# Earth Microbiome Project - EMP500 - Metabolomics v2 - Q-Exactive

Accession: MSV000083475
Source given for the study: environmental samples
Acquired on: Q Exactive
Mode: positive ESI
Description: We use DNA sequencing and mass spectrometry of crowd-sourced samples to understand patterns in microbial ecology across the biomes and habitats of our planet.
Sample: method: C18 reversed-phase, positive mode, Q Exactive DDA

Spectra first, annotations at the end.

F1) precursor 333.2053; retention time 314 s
mz 67.0546, rel 15, annotation C5H7+
mz 79.0544, rel 16, annotation C6H7+
mz 81.0701, rel 21, annotation C6H9+
mz 91.0542, rel 21, annotation C7H7+
mz 93.0699, rel 20, annotation C7H9+
mz 95.0855, rel 17, annotation C7H11+
mz 105.0699, rel 22, annotation C8H9+
mz 107.0855, rel 13, annotation C8H11+
mz 117.0698, rel 13, annotation C9H9+
mz 119.0856, rel 21, annotation C9H11+
mz 131.0854, rel 15, annotation C10H11+
mz 147.1167, rel 23, annotation C11H15+
mz 161.1324, rel 15, annotation C12H17+
mz 185.1325, rel 13, annotation C14H17+
mz 189.1273, rel 57, annotation C13H17O+
mz 297.1846, rel 16, annotation C20H25O2+ (loss of 2 H2O)
mz 315.1954, rel 24, annotation C20H27O3+ (loss of H2O)
mz 333.2050, rel 100, annotation C20H29O4+ (precursor)
F2) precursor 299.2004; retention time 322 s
mz 91.0542, rel 10, annotation C7H7+
mz 93.0699, rel 12, annotation C7H9+
mz 95.0855, rel 10, annotation C7H11+
mz 105.0699, rel 11, annotation C8H9+
mz 107.0855, rel 10, annotation C8H11+
mz 129.0697, rel 15, annotation C10H9+
mz 131.0854, rel 17, annotation C10H11+
mz 133.1011, rel 14, annotation C10H13+
mz 143.0855, rel 17, annotation C11H11+
mz 145.1011, rel 11, annotation C11H13+
mz 157.1012, rel 17, annotation C12H13+
mz 169.1010, rel 10, annotation C13H13+
mz 171.1167, rel 22, annotation C13H15+
mz 183.1166, rel 10, annotation C14H15+
mz 185.1323, rel 15, annotation C14H17+
mz 197.1324, rel 12, annotation C15H17+
mz 281.1899, rel 20, annotation C20H25O+ (loss of H2O)
mz 299.2004, rel 100, annotation C20H27O2+ (precursor)
F3) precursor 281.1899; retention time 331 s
mz 131.0855, rel 7, annotation C10H11+
mz 155.0854, rel 6, annotation C12H11+
mz 157.1014, rel 7, annotation C12H13+
mz 169.1012, rel 9, annotation C13H13+
mz 171.1166, rel 6, annotation C13H15+
mz 181.1015, rel 6, annotation C14H13+
mz 183.1168, rel 9, annotation C14H15+ (loss of C6H10O)
mz 193.1013, rel 6, annotation C15H13+ (loss of C5H12O)
mz 195.1168, rel 6, annotation C15H15+ (loss of C5H10O)
mz 197.1325, rel 14, annotation C15H17+ (loss of C5H8O)
mz 207.1172, rel 8, annotation C16H15+ (loss of C4H10O)
mz 209.1325, rel 8, annotation C16H17+ (loss of C4H8O)
mz 211.1118, rel 5, annotation C15H15O+ (loss of C5H10)
mz 221.1327, rel 11, annotation C17H17+ (loss of C3H8O)
mz 225.1272, rel 5, annotation C16H17O+ (loss of C4H8)
mz 237.1639, rel 9, annotation C18H21+ (loss of C2H4O)
mz 263.1794, rel 28, annotation C20H23+ (loss of H2O)
mz 281.1900, rel 100, annotation C20H25O+ (precursor)
F4) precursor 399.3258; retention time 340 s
mz 69.0702, rel 13, annotation C5H9+
mz 81.0701, rel 14, annotation C6H9+
mz 93.0699, rel 12, annotation C7H9+
mz 95.0855, rel 16, annotation C7H11+
mz 107.0855, rel 12, annotation C8H11+
mz 109.1013, rel 14, annotation C8H13+
mz 145.1013, rel 10, annotation C11H13+
mz 155.0855, rel 10, annotation C12H11+
mz 157.1013, rel 11, annotation C12H13+
mz 159.1168, rel 14, annotation C12H15+
mz 171.1169, rel 9, annotation C13H15+
mz 183.1168, rel 9, annotation C14H15+
mz 197.1323, rel 15, annotation C15H17+
mz 211.1482, rel 11, annotation C16H19+
mz 253.1952, rel 13, annotation C19H25+
mz 363.3046, rel 13, annotation C27H39+ (loss of 2 H2O)
mz 381.3152, rel 68, annotation C27H41O+ (loss of H2O)
mz 399.3259, rel 100, annotation C27H43O2+ (precursor)
F5) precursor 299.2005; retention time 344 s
mz 57.0340, rel 40, annotation C3H5O+
mz 57.0704, rel 100, annotation C4H9+
mz 67.0546, rel 27, annotation C5H7+
mz 69.0702, rel 44, annotation C5H9+
mz 71.0858, rel 76, annotation C5H11+
mz 81.0700, rel 57, annotation C6H9+
mz 83.0856, rel 32, annotation C6H11+
mz 85.1013, rel 43, annotation C6H13+
mz 95.0855, rel 67, annotation C7H11+
mz 97.1012, rel 20, annotation C7H13+
mz 109.1012, rel 36, annotation C8H13+
mz 123.1168, rel 17, annotation C9H15+
mz 129.0698, rel 17, annotation C10H9+
mz 143.0855, rel 16, annotation C11H11+
mz 157.1012, rel 18, annotation C12H13+
mz 171.1167, rel 24, annotation C13H15+
mz 281.1901, rel 18, annotation C20H25O+ (loss of H2O)
mz 299.2017, rel 86, annotation C20H27O2+ (precursor)
F6) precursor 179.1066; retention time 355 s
mz 55.0548, rel 6, annotation C4H7+
mz 67.0546, rel 10, annotation C5H7+
mz 71.0495, rel 14, annotation C4H7O+
mz 79.0545, rel 16, annotation C6H7+
mz 81.0701, rel 6, annotation C6H9+ (loss of C5H6O2)
mz 83.0493, rel 5, annotation C5H7O+ (loss of C6H8O)
mz 91.0543, rel 61, annotation C7H7+ (loss of C4H8O2)
mz 93.0699, rel 5, annotation C7H9+ (loss of C4H6O2)
mz 95.0492, rel 10, annotation C6H7O+ (loss of C5H8O)
mz 97.0649, rel 5, annotation C6H9O+ (loss of C5H6O)
mz 105.0699, rel 37, annotation C8H9+ (loss of C3H6O2)
mz 117.0699, rel 33, annotation C9H9+ (loss of C2H6O2)
mz 119.0856, rel 100, annotation C9H11+ (loss of C2H4O2)
mz 133.1012, rel 58, annotation C10H13+ (loss of CH2O2)
mz 135.0804, rel 5, annotation C9H11O+ (loss of C2H4O)
mz 143.0856, rel 14, annotation C11H11+ (loss of 2 H2O)
mz 161.0962, rel 39, annotation C11H13O+ (loss of H2O)
mz 179.1067, rel 30, annotation C11H15O2+ (precursor)
F7) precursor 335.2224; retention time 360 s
mz 67.0546, rel 30, annotation C5H7+
mz 79.0546, rel 24, annotation C6H7+
mz 81.0702, rel 39, annotation C6H9+
mz 83.0858, rel 26, annotation C6H11+
mz 93.0699, rel 45, annotation C7H9+
mz 95.0856, rel 49, annotation C7H11+
mz 99.0807, rel 23, annotation C6H11O+
mz 107.0856, rel 25, annotation C8H11+
mz 109.1015, rel 26, annotation C8H13+
mz 119.0857, rel 44, annotation C9H11+
mz 131.0855, rel 26, annotation C10H11+
mz 133.1010, rel 25, annotation C10H13+
mz 201.1277, rel 24, annotation C14H17O+
mz 275.2007, rel 33, annotation C18H27O2+ (loss of C2H4O2)
mz 281.1903, rel 34, annotation C20H25O+ (loss of 3 H2O)
mz 299.2008, rel 81, annotation C20H27O2+ (loss of 2 H2O)
mz 317.2115, rel 48, annotation C20H29O3+ (loss of H2O)
mz 335.2219, rel 100, annotation C20H31O4+ (precursor)
F8) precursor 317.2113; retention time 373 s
mz 57.0340, rel 31, annotation C3H5O+
mz 71.0859, rel 42, annotation C5H11+
mz 81.0701, rel 25, annotation C6H9+
mz 85.1013, rel 39, annotation C6H13+
mz 91.0543, rel 21, annotation C7H7+
mz 95.0856, rel 25, annotation C7H11+
mz 98.9842, rel 24
mz 99.0805, rel 32, annotation C6H11O+
mz 105.0700, rel 22, annotation C8H9+
mz 113.0962, rel 35, annotation C7H13O+
mz 117.0699, rel 29, annotation C9H9+
mz 123.0805, rel 59, annotation C8H11O+
mz 131.0856, rel 28, annotation C10H11+
mz 151.0755, rel 25, annotation C9H11O2+
mz 165.1275, rel 26, annotation C11H17O+
mz 245.1537, rel 27, annotation C16H21O2+ (loss of C4H8O)
mz 299.2007, rel 42, annotation C20H27O2+ (loss of H2O)
mz 317.2098, rel 100, annotation C20H29O3+ (precursor)
F9) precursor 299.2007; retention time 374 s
mz 57.0340, rel 34, annotation C3H5O+
mz 57.0704, rel 40, annotation C4H9+
mz 69.0702, rel 17, annotation C5H9+
mz 71.0858, rel 33, annotation C5H11+
mz 81.0700, rel 22, annotation C6H9+
mz 85.1013, rel 18, annotation C6H13+
mz 95.0856, rel 28, annotation C7H11+
mz 129.0698, rel 16, annotation C10H9+
mz 131.0856, rel 15, annotation C10H11+
mz 143.0856, rel 25, annotation C11H11+
mz 157.1012, rel 16, annotation C12H13+
mz 171.1168, rel 15, annotation C13H15+
mz 197.1325, rel 18, annotation C15H17+
mz 209.1326, rel 16, annotation C16H17+ (loss of C4H10O2)
mz 215.1432, rel 24, annotation C15H19O+ (loss of C5H8O)
mz 227.1432, rel 15, annotation C16H19O+ (loss of C4H8O)
mz 281.1900, rel 27, annotation C20H25O+ (loss of H2O)
mz 299.2011, rel 100, annotation C20H27O2+ (precursor)
F10) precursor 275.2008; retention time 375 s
mz 55.0548, rel 12, annotation C4H7+
mz 67.0546, rel 22, annotation C5H7+
mz 79.0545, rel 22, annotation C6H7+
mz 81.0701, rel 16, annotation C6H9+
mz 91.0543, rel 18, annotation C7H7+
mz 93.0699, rel 17, annotation C7H9+
mz 95.0856, rel 13, annotation C7H11+
mz 105.0700, rel 29, annotation C8H9+
mz 107.0856, rel 30, annotation C8H11+
mz 109.1012, rel 18, annotation C8H13+
mz 119.0856, rel 27, annotation C9H11+
mz 133.1012, rel 33, annotation C10H13+
mz 145.1012, rel 14, annotation C11H13+
mz 147.1169, rel 27, annotation C11H15+
mz 149.0962, rel 54, annotation C10H13O+
mz 159.1170, rel 14, annotation C12H15+
mz 257.1903, rel 20, annotation C18H25O+ (loss of H2O)
mz 275.2008, rel 100, annotation C18H27O2+ (precursor)
F11) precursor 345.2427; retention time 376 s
mz 67.0546, rel 36, annotation C5H7+
mz 69.0703, rel 66, annotation C5H9+
mz 79.0545, rel 48, annotation C6H7+
mz 81.0701, rel 45, annotation C6H9+
mz 91.0543, rel 35, annotation C7H7+
mz 93.0699, rel 54, annotation C7H9+
mz 95.0856, rel 44, annotation C7H11+
mz 105.0701, rel 37, annotation C8H9+
mz 119.0855, rel 36, annotation C9H11+
mz 131.0856, rel 33, annotation C10H11+
mz 133.1012, rel 28, annotation C10H13+
mz 139.1119, rel 47, annotation C9H15O+
mz 143.0856, rel 28, annotation C11H11+
mz 145.1013, rel 32, annotation C11H13+
mz 171.1171, rel 31, annotation C13H15+
mz 309.2220, rel 31, annotation C22H29O+ (loss of 2 H2O)
mz 327.2320, rel 83, annotation C22H31O2+ (loss of H2O)
mz 345.2419, rel 100, annotation C22H33O3+ (precursor)
F12) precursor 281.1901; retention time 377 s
mz 57.0340, rel 10, annotation C3H5O+
mz 81.0702, rel 9, annotation C6H9+
mz 95.0855, rel 9, annotation C7H11+
mz 105.0700, rel 8, annotation C8H9+
mz 155.0857, rel 10, annotation C12H11+
mz 157.1014, rel 7, annotation C12H13+
mz 167.0858, rel 9, annotation C13H11+
mz 171.1173, rel 8, annotation C13H15+
mz 181.1010, rel 7, annotation C14H13+
mz 183.1175, rel 11, annotation C14H15+ (loss of C6H10O)
mz 195.1175, rel 10, annotation C15H15+ (loss of C5H10O)
mz 197.1326, rel 21, annotation C15H17+ (loss of C5H8O)
mz 207.1177, rel 9, annotation C16H15+ (loss of C4H10O)
mz 209.1330, rel 15, annotation C16H17+ (loss of C4H8O)
mz 221.1331, rel 10, annotation C17H17+ (loss of C3H8O)
mz 237.1643, rel 9, annotation C18H21+ (loss of C2H4O)
mz 263.1800, rel 29, annotation C20H23+ (loss of H2O)
mz 281.1908, rel 100, annotation C20H25O+ (precursor)
F13) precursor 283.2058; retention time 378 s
mz 57.0705, rel 9, annotation C4H9+
mz 69.0702, rel 7, annotation C5H9+
mz 71.0858, rel 6, annotation C5H11+
mz 81.0701, rel 8, annotation C6H9+
mz 83.0857, rel 6, annotation C6H11+
mz 95.0855, rel 9, annotation C7H11+
mz 149.1328, rel 6, annotation C11H17+
mz 157.1015, rel 6, annotation C12H13+
mz 171.1167, rel 6, annotation C13H15+
mz 181.1012, rel 7, annotation C14H13+
mz 183.1170, rel 7, annotation C14H15+
mz 195.1171, rel 10, annotation C15H15+ (loss of C5H12O)
mz 199.1482, rel 9, annotation C15H19+ (loss of C5H8O)
mz 209.1328, rel 8, annotation C16H17+ (loss of C4H10O)
mz 223.1481, rel 10, annotation C17H19+ (loss of C3H8O)
mz 239.1795, rel 7, annotation C18H23+ (loss of C2H4O)
mz 265.1952, rel 34, annotation C20H25+ (loss of H2O)
mz 283.2057, rel 100, annotation C20H27O+ (precursor)
F14) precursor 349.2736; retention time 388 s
mz 69.0702, rel 6, annotation C5H9+
mz 71.0858, rel 4, annotation C5H11+
mz 81.0700, rel 8, annotation C6H9+
mz 93.0698, rel 4, annotation C7H9+
mz 95.0855, rel 7, annotation C7H11+
mz 105.0698, rel 3, annotation C8H9+
mz 107.0855, rel 6, annotation C8H11+
mz 109.0649, rel 6, annotation C7H9O+
mz 109.1012, rel 5, annotation C8H13+
mz 119.0856, rel 4, annotation C9H11+
mz 121.1011, rel 5, annotation C9H13+
mz 123.0804, rel 26, annotation C8H11O+
mz 133.1012, rel 4, annotation C10H13+
mz 147.1168, rel 3, annotation C11H15+
mz 179.1430, rel 80, annotation C12H19O+
mz 293.2111, rel 17, annotation C18H29O3+ (loss of C4H8)
mz 331.2630, rel 13, annotation C22H35O2+ (loss of H2O)
mz 349.2735, rel 100, annotation C22H37O3+ (precursor)
F15) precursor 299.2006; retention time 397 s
mz 57.0704, rel 12, annotation C4H9+
mz 69.0702, rel 13, annotation C5H9+
mz 79.0544, rel 14, annotation C6H7+
mz 81.0701, rel 23, annotation C6H9+
mz 91.0543, rel 14, annotation C7H7+
mz 95.0856, rel 27, annotation C7H11+
mz 105.0698, rel 29, annotation C8H9+
mz 119.0855, rel 13, annotation C9H11+
mz 123.0803, rel 38, annotation C8H11O+
mz 129.0697, rel 17, annotation C10H9+
mz 131.0850, rel 12, annotation C10H11+
mz 133.0648, rel 20, annotation C9H9O+
mz 133.1011, rel 22, annotation C10H13+
mz 157.1013, rel 14, annotation C12H13+
mz 171.1168, rel 15, annotation C13H15+
mz 263.1791, rel 13, annotation C20H23+ (loss of 2 H2O)
mz 281.1899, rel 14, annotation C20H25O+ (loss of H2O)
mz 299.2003, rel 100, annotation C20H27O2+ (precursor)
F16) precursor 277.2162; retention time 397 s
mz 67.0546, rel 36, annotation C5H7+
mz 69.0702, rel 28, annotation C5H9+
mz 79.0544, rel 28, annotation C6H7+
mz 81.0337, rel 29, annotation C5H5O+
mz 81.0700, rel 42, annotation C6H9+
mz 93.0699, rel 47, annotation C7H9+
mz 95.0492, rel 33, annotation C6H7O+
mz 95.0855, rel 23, annotation C7H11+
mz 105.0699, rel 19, annotation C8H9+
mz 107.0855, rel 32, annotation C8H11+
mz 109.1012, rel 20, annotation C8H13+
mz 121.1011, rel 17, annotation C9H13+
mz 133.1011, rel 25, annotation C10H13+
mz 147.1168, rel 21, annotation C11H15+
mz 151.1117, rel 38, annotation C10H15O+
mz 161.1325, rel 18, annotation C12H17+
mz 165.1275, rel 18, annotation C11H17O+
mz 277.2162, rel 100, annotation C18H29O2+ (precursor)
F17) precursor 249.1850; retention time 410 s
mz 69.0702, rel 8, annotation C5H9+
mz 81.0700, rel 21, annotation C6H9+
mz 93.0698, rel 7, annotation C7H9+
mz 95.0855, rel 10, annotation C7H11+
mz 107.0855, rel 8, annotation C8H11+
mz 109.0648, rel 8, annotation C7H9O+
mz 111.0440, rel 17, annotation C6H7O2+
mz 121.1011, rel 12, annotation C9H13+
mz 133.1012, rel 8, annotation C10H13+
mz 135.1167, rel 9, annotation C10H15+
mz 137.0597, rel 100, annotation C8H9O2+
mz 147.1167, rel 14, annotation C11H15+
mz 161.0960, rel 16, annotation C11H13O+ (loss of C5H12O)
mz 161.1324, rel 7, annotation C12H17+ (loss of C4H8O2)
mz 175.1116, rel 13, annotation C12H15O+ (loss of C4H10O)
mz 203.1794, rel 19, annotation C15H23+ (loss of CH2O2)
mz 231.1743, rel 17, annotation C16H23O+ (loss of H2O)
mz 249.1849, rel 20, annotation C16H25O2+ (precursor)
F18) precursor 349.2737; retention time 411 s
mz 69.0702, rel 5, annotation C5H9+
mz 71.0858, rel 4, annotation C5H11+
mz 81.0700, rel 6, annotation C6H9+
mz 93.0699, rel 3, annotation C7H9+
mz 95.0855, rel 5, annotation C7H11+
mz 107.0855, rel 4, annotation C8H11+
mz 109.0648, rel 6, annotation C7H9O+
mz 109.1011, rel 3, annotation C8H13+
mz 119.0856, rel 4, annotation C9H11+
mz 121.1011, rel 4, annotation C9H13+
mz 123.0804, rel 29, annotation C8H11O+
mz 133.1011, rel 3, annotation C10H13+
mz 179.1430, rel 80, annotation C12H19O+
mz 293.2110, rel 16, annotation C18H29O3+ (loss of C4H8)
mz 331.2631, rel 7, annotation C22H35O2+ (loss of H2O)
mz 349.2736, rel 100, annotation C22H37O3+ (precursor)
F19) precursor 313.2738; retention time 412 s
mz 55.0546, rel 9, annotation C4H7+
mz 57.0339, rel 19, annotation C3H5O+
mz 57.0704, rel 65, annotation C4H9+
mz 67.0546, rel 19, annotation C5H7+
mz 69.0702, rel 16, annotation C5H9+
mz 71.0858, rel 52, annotation C5H11+
mz 81.0700, rel 36, annotation C6H9+
mz 83.0856, rel 20, annotation C6H11+
mz 85.1013, rel 36, annotation C6H13+
mz 95.0855, rel 43, annotation C7H11+
mz 97.1012, rel 11, annotation C7H13+
mz 109.1014, rel 17, annotation C8H13+
mz 117.0701, rel 7, annotation C9H9+
mz 123.1170, rel 8, annotation C9H15+
mz 131.0854, rel 18, annotation C10H11+
mz 257.2480, rel 6, annotation C16H33O2+ (loss of C3H4O)
mz 295.2430, rel 7
mz 313.2744, rel 100, annotation C19H37O3+ (precursor)
F20) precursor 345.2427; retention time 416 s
mz 67.0545, rel 41, annotation C5H7+
mz 69.0702, rel 65, annotation C5H9+
mz 79.0544, rel 51, annotation C6H7+
mz 81.0700, rel 52, annotation C6H9+
mz 91.0543, rel 38, annotation C7H7+
mz 93.0699, rel 58, annotation C7H9+
mz 95.0855, rel 37, annotation C7H11+
mz 107.0855, rel 43, annotation C8H11+
mz 117.0699, rel 47, annotation C9H9+
mz 119.0855, rel 32, annotation C9H11+
mz 121.1012, rel 37, annotation C9H13+
mz 131.0855, rel 56, annotation C10H11+
mz 143.0702, rel 100, annotation C7H11O3+
mz 145.1011, rel 32, annotation C11H13+
mz 159.1169, rel 38, annotation C12H15+
mz 187.1481, rel 59, annotation C14H19+
mz 327.2318, rel 44, annotation C22H31O2+ (loss of H2O)
mz 345.2415, rel 76, annotation C22H33O3+ (precursor)

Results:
F1 (333.2053): Composition C20H29O4+; not identified further. Estimated probability 1.00.
Structure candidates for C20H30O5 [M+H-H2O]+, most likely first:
- PGI3, CCC=CCC(O)C=CC1C(O)CC2OC(=CCCCC(=O)O)CC21 (10%)
- none of these (90%)
F2 (299.2004): Composition C20H27O2+; not identified further. Estimated probability 1.00.
F3 (281.1899): Composition C20H25O+; not identified further. Estimated probability 0.99.
F4 (399.3258): Composition C27H43O2+; not identified further. Likely class: Steroids and steroid derivatives.
F5 (299.2005): Composition C20H27O2+; not identified further. Estimated probability 1.00.
F6 (179.1066): C11H15O2+; most likely C11H14O2 as [M+H]+. No structure assigned. Estimated probability 0.76.
F7 (335.2224): Composition C20H31O4+; not identified further.
F8 (317.2113): Composition C20H29O3+; not identified further.
F9 (299.2007): Composition C20H27O2+; not identified further. Estimated probability 1.00.
F10 (275.2008): Composition C18H27O2+; not identified further.
F11 (345.2427): Composition C22H33O3+; not identified further.
F12 (281.1901): Composition C20H25O+; not identified further.
F13 (283.2058): Composition C20H27O+; not identified further.
F14 (349.2736): Composition C22H37O3+; not identified further. Estimated probability 0.99.
F15 (299.2006): Composition C20H27O2+; not identified further. Estimated probability 1.00.
F16 (277.2162): Composition C18H29O2+; not identified further. Estimated probability 1.00.
F17 (249.1850): Composition C16H25O2+; not identified further.
F18 (349.2737): C22H37O3+; most likely C22H36O3 as [M+H]+. No structure assigned. Estimated probability 0.79.
Structure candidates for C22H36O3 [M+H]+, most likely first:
- 12,15-Epoxy-13,14-dimethyleicosa-10,12,14-trienoic acid, CCCCCc1oc(C=CCCCCCCCCC(=O)O)c(C)c1C (38%)
- none of these (62%)
F19 (313.2738): Composition C19H37O3+; not identified further. Likely class: Glycerolipids. Estimated probability 1.00.
F20 (345.2427): Composition C22H33O3+; not identified further.
